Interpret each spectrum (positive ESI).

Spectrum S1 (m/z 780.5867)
major: m/z 91.054 [C7H7+] 95.085 [C7H11+] 105.069 [C8H9+] 119.085 [C9H11+] 121.101 [C9H13+] 129.054 [C6H9O3+] 133.101 [C10H13+] 203.179 [C15H23+] 322.346 [C22H44N+] 361.273 [C23H37O3+] 389.304 [C25H41O3+] 392.291 [C20H43NO4P+] 420.323 [C22H47NO4P+]
minor: m/z 93.069 [C7H9+] 107.085 [C8H11+] 109.101 [C8H13+] 131.085 [C10H11+] 135.117 [C10H15+] 147.116 [C11H15+] 171.116 [C13H15+] 269.226 [C20H29+] 294.315 [C20H40N+]
ID: Ion formula C45H83NO7P+; adduct and structure open. Class: Glycerophospholipids. RT 62.2 min.

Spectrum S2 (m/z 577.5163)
major: m/z 95.085 [C7H11+] 97.101 [C7H13+] 109.101 [C8H13+] 123.116 [C9H15+] 265.252 [C18H33O+] 577.517 [C37H69O4+ precursor]
minor: m/z 93.069 [C7H9+] 107.085 [C8H11+] 111.116 [C8H15+] 121.101 [C9H13+] 125.132 [C9H17+] 135.117 [C10H15+] 137.132 [C10H17+] 149.132 [C11H17+] 151.148 [C11H19+] 163.148 [C12H19+] 165.163 [C12H21+] 179.179 [C13H23+] 221.226 [C16H29+] 239.236 [C16H31O+] 247.241 [C18H31+] 313.272 [C19H37O3+]
ID: Ion formula C37H69O4+; adduct and structure open. RT 62.2 min.

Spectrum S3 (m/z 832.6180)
major: m/z 91.054 [C7H7+] 93.069 [C7H9+] 95.085 [C7H11+] 105.069 [C8H9+] 119.085 [C9H11+] 133.101 [C10H13+] 184.073 [C5H15NO4P+] 348.361 [C24H46N+] 361.273 [C23H37O3+] 374.377 [C26H48N+] 387.288 [C25H39O3+] 472.353 [C26H51NO4P+]
minor: m/z 107.085 [C8H11+] 109.101 [C8H13+] 117.069 [C9H9+] 121.101 [C9H13+] 129.054 [C6H9O3+] 131.085 [C10H11+] 145.101 [C11H13+] 147.116 [C11H15+] 203.179 [C15H23+] 446.337 [C24H49NO4P+]
ID: Ion formula C49H87NO7P+; adduct and structure open. Class: Glycerophospholipids. RT 62.3 min.

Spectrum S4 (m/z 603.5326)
major: m/z 95.085 [C7H11+] 97.101 [C7H13+] 109.101 [C8H13+] 121.101 [C9H13+] 135.116 [C10H15+] 236.237 264.268 265.252 [C18H33O+] 603.532 [C39H71O4+ precursor]
minor: m/z 93.069 [C7H9+] 107.085 [C8H11+] 111.116 [C8H15+] 123.116 [C9H15+] 137.132 [C10H17+] 149.132 [C11H17+] 151.148 [C11H19+] 163.148 [C12H19+] 165.163 [C12H21+] 237.240 247.241 [C18H31+] 252.268 287.236 [C20H31O+]
ID: Likely formula C39H72O5 ([M+H-H2O]+, ion C39H71O4+). Class: Glycerolipids. RT 62.6 min.

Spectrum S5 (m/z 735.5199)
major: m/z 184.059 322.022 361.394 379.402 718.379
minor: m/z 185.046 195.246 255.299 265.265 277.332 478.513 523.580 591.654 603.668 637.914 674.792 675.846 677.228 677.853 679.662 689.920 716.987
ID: Unassigned. RT 62.9 min.

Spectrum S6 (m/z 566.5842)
major: m/z 267.267 [C18H35O+] 280.299 [C19H38N+] 296.294 [C19H38NO+] 312.325 [C20H42NO+] 548.575 [C37H74NO+] 549.578 566.584 [C37H76NO2+ precursor]
minor: m/z 95.085 [C7H11+] 97.101 [C7H13+] 98.096 [C6H12N+] 109.101 112.112 [C7H14N+] 266.283 268.271 284.294 [C18H38NO+] 294.315 [C20H40N+] 295.317 296.330 [C20H42N+] 298.309 [C19H40NO+] 300.325 [C19H42NO+] 310.310 [C20H40NO+] 313.329
ID: Likely formula C37H75NO2 ([M+H]+, ion C37H76NO2+). RT 63.6 min.

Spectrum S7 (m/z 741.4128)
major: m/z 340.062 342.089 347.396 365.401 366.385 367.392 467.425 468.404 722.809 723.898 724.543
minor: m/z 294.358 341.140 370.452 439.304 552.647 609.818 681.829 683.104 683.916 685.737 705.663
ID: Unassigned. RT 64.3 min.

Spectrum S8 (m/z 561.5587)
major: m/z 95.085 [C7H11+] 97.101 [C7H13+] 109.101 [C8H13+] 111.116 [C8H15+] 113.059 [C6H9O2+] 121.101 [C9H13+] 123.117 [C9H15+] 125.132 [C9H17+] 135.116 [C10H15+] 137.096 [C9H13O+] 137.132 [C10H17+] 141.091 [C8H13O2+] 149.132 [C11H17+] 151.148 [C11H19+] 155.106 [C9H15O2+] 165.127 [C11H17O+] 165.164 [C12H21+] 179.143 [C12H19O+] 179.179 [C13H23+] 183.138 [C11H19O2+] 207.174 [C14H23O+] 543.549 [C38H71O+]
ID: Ion formula probably C38H73O2+. RT 64.3 min.

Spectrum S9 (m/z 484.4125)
major: m/z 232.169 [C15H22NO+] 484.413 [C32H54NO2+ precursor]
minor: m/z 170.190 171.193 226.253 227.256 254.284 255.287 268.299 269.303 296.330 297.334 352.393 353.396 356.389 465.522 466.402
ID: Best formula C32H53NO2 as [M+H]+; not identified further. RT 64.4 min.

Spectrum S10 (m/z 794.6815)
major: m/z 264.268 [C18H34N+]
minor: m/z 184.073 252.268 [C17H34N+] 253.272 265.271 266.284 282.278 [C18H36NO+] 283.281 368.388 602.622 614.621 616.638 [C42H82NO+] 617.641 632.632
ID: Likely formula C48H93NO8 ([M+H-H2O]+, ion C48H92NO7+). Class: Sphingolipids. RT 64.6 min.

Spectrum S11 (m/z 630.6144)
major: m/z 264.268 [C18H34N+] 282.279 [C18H36NO+]
minor: m/z 95.085 121.101 252.268 [C17H34N+] 253.272 265.271 283.282 612.607 630.618 [C42H80NO2+ precursor]
ID: Level 3: Cer 18:1;O2/24:1 | C42H81NO3 | [M+H-H2O]+. Double-bond positions are not determined. RT 64.6 min.

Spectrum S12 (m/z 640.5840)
major: m/z 296.330 [C20H42N+] 352.393 [C24H50N+] 398.398 [C25H52NO2+] 412.414 [C26H54NO2+] 468.476 [C30H62NO2+] 482.492 [C31H64NO2+] 594.618 622.651
minor: m/z 299.318 311.293 [C20H39O2+] 355.380 422.471 [C29H60N+] 426.428 [C27H56NO2+] 436.486 [C30H62N+] 440.444 [C28H58NO2+] 496.507 [C32H66NO2+] 524.538 [C34H70NO2+] 538.553 [C35H72NO2+] 552.568 [C36H74NO2+] 566.586 [C37H76NO2+] 580.601 606.655
ID: Ion formula C39H78NO5+; adduct and structure open. RT 64.7 min.

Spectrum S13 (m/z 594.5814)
major: m/z 310.309 [C20H40NO+] 328.320 [C20H42NO2+]
minor: m/z 239.236 [C16H31O+] 267.267 [C18H35O+] 282.279 295.299 [C20H39O+] 311.293 [C20H39O2+] 323.330 [C22H43O+] 576.608
ID: Likely formula C38H75NO3 ([M+H]+, ion C38H76NO3+). Class: Fatty Acyls. RT 64.8 min.
Structure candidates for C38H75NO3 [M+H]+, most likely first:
- 0.18 2-(octadecanoylamino)ethyl octadecanoate, CCCCCCCCCCCCCCCCCC(=O)NCCOC(=O)CCCCCCCCCCCCCCCCC
- 0.03 N-(2-hydroxyethyl)-N-octadecanoyloctadecanamide, CCCCCCCCCCCCCCCCCC(=O)N(CCO)C(=O)CCCCCCCCCCCCCCCCC
- 0.79 other

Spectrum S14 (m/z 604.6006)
major: m/z 264.268 [C18H34N+] 282.278 [C18H36NO+]
minor: m/z 252.268 [C17H34N+] 340.356 586.592
ID: ceramide; Cer 18:1;O2/22:0; C40H79NO3; [M+H-H2O]+. RT 64.8 min.

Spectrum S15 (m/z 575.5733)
major: m/z 95.085 [C7H11+] 97.101 [C7H13+] 107.085 [C8H11+] 109.064 [C7H9O+] 109.101 [C8H13+] 111.116 [C8H15+] 113.059 [C6H9O2+] 121.101 [C9H13+] 123.080 [C8H11O+] 123.116 [C9H15+] 127.075 [C7H11O2+] 135.116 [C10H15+] 137.096 [C9H13O+] 137.132 [C10H17+] 151.111 [C10H15O+] 151.148 [C11H19+] 155.106 [C9H15O2+] 165.127 [C11H17O+] 165.163 [C12H21+] 179.143 [C12H19O+] 575.567 [C39H75O2+ precursor]
minor: m/z 149.132 [C11H17+]
ID: Ion formula probably C39H75O2+. RT 64.9 min.

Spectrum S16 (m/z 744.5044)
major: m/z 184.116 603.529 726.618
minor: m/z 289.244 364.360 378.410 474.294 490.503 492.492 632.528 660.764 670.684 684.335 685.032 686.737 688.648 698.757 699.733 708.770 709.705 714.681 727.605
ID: No confident match or formula. RT 65.2 min.

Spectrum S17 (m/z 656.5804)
major: m/z 262.252 [C18H32N+] 264.268 [C18H34N+] 439.377 [C27H51O4+]
minor: m/z 95.085 109.101 123.117 165.163 183.174 [C12H23O+] 250.253 [C17H32N+] 252.268 257.211 263.256 280.263 [C18H34NO+] 282.279 290.284 308.294 411.346 [C25H47O4+] 412.350 440.381 467.408 [C29H55O4+] 468.412 638.623
ID: Ion formula C39H78NO6+; adduct and structure open. RT 65.2 min.

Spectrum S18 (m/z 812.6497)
major: m/z 184.073 [C5H15NO4P+] 339.288 [C21H39O3+] 474.369 [C26H53NO4P+]
minor: m/z 95.085 [C7H11+] 97.101 109.101 121.101 123.116 135.117 149.132 207.998 247.241 265.252 313.273 367.320 [C23H43O3+] 376.393 [C26H50N+] 390.276 395.351 [C25H47O3+] 421.367 [C27H49O3+] 423.382 [C27H51O3+] 605.548 812.660 [C47H91NO7P+ precursor]
ID: Likely formula C47H90NO7P ([M+H]+, ion C47H91NO7P+). Class: Glycerophospholipids. RT 65.7 min.

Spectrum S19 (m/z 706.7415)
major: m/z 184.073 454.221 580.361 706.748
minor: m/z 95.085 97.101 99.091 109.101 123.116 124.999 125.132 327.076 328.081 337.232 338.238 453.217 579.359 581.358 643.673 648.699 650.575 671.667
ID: Unassigned. RT 66.2 min.

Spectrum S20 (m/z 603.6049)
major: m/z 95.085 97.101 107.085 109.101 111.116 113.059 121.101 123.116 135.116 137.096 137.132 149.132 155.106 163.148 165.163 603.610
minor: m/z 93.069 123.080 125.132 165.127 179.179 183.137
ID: Not annotated. RT 66.3 min.

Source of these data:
Organism or sample type: Homo sapiens
Mass spectrometer: LTQ Orbitrap Velos
Preparation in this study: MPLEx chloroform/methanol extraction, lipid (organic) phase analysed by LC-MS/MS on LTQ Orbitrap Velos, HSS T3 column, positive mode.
Sample: extract: MPLEx chloroform phase (lipids); time: 24 h; material: primary human microvascular endothelial cells; method: lipidomics, positive mode, HSS T3 column, LTQ Orbitrap Velos; treatment: icMERS-CoV infection
Dataset: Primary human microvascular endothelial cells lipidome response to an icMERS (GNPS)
Tags: omics, lipidomics, MERS-CoV
